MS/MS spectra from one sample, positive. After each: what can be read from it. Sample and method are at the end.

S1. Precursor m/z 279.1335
{"peaks": {"91.054": [11, "C7H7+"], "92.057": 5, "116.070": [22, "C5H10NO2+"], "118.063": 5, "119.049": [25, "C8H7O+"], "120.081": [12, "C8H10N+"], "136.076": [100, "C8H10NO+"], "137.078": 8}}
ID: [M+H]+ of C14H18N2O4. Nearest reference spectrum tyrosyl-proline, NC(Cc1ccc(O)cc1)C(=O)N1CCCC1C(=O)O; the fit is partial, so an isomer is as likely. (Carboxylic acids and derivatives). It comes off at 35 s.

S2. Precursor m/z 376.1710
{"peaks": {"102.054": [6, "C4H8NO2+"], "110.069": 6, "113.109": 5, "116.070": [7, "C5H10NO2+"], "129.102": [9, "C6H13N2O+"], "130.050": [11, "C5H8NO3+"], "133.063": 5, "147.075": [7, "C5H11N2O3+"], "148.060": [8, "C5H10NO4+"], "150.089": 9, "155.117": [13, "C8H15N2O+"], "156.104": 10, "166.086": [5, "C9H12NO2+"], "173.126": 7, "181.063": [5, "C13H9O+"], "183.110": 11, "184.097": [10, "C9H14NO3+"], "198.112": [10, "C10H16NO3+"], "201.123": [100, "C9H17N2O3+"], "202.126": 14, "209.055": 5, "214.110": [14, "C13H14N2O+•"], "216.123": [26, "C10H18NO4+"], "217.081": [5, "C8H13N2O5+"], "217.128": 6, "229.118": [5, "C10H17N2O4+"], "293.147": 6, "341.168": 6}}
ID: C15H26N3O8+; most likely C15H25N3O8 as [M+H]+. No structure assigned. Estimated probability 0.92. It comes off at 42 s.
Candidates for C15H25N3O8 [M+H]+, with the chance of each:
- Val-Glu-Glu, CC(C)C(N)C(=O)NC(CCC(=O)O)C(=O)NC(CCC(=O)O)C(=O)O, p=0.04
- Asp-Leu-Glu, CC(C)CC(NC(=O)C(N)CC(=O)O)C(=O)NC(CCC(=O)O)C(=O)O, p=0.04
- Asp-Ile-Glu, CCC(C)C(NC(=O)C(N)CC(=O)O)C(=O)NC(CCC(=O)O)C(=O)O, p=0.03
- none of these, p=0.89

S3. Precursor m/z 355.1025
{"peaks": {"117.033": [7, "C8H5O+"], "135.044": [19, "C8H7O2+"], "145.028": [19, "C9H5O2+"], "163.039": [100, "C9H7O3+"], "164.042": 9}}
ID: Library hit: Chlorogenic Acid; C16H18O9; [M+H]+; O=C(C=Cc1ccc(O)c(O)c1)OC1CC(O)(C(=O)O)CC(O)C1O. Ambiguous: Cryptochlorogenic acid (O=C(C=Cc1ccc(O)c(O)c1)OC1C(O)CC(O)(C(=O)O)CC1O) fits too. Belongs to Organic oxygen compounds / Organooxygen compounds. It comes off at 71 s.

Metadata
Listed for the study as a whole: Homo sapiens, Rattus norvegicus
MS platform: maXis
Preparation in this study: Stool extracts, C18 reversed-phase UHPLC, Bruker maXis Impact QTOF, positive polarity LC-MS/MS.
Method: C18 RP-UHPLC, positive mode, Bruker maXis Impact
Material: stool
Project: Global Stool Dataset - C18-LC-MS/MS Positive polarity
Keywords: Stool
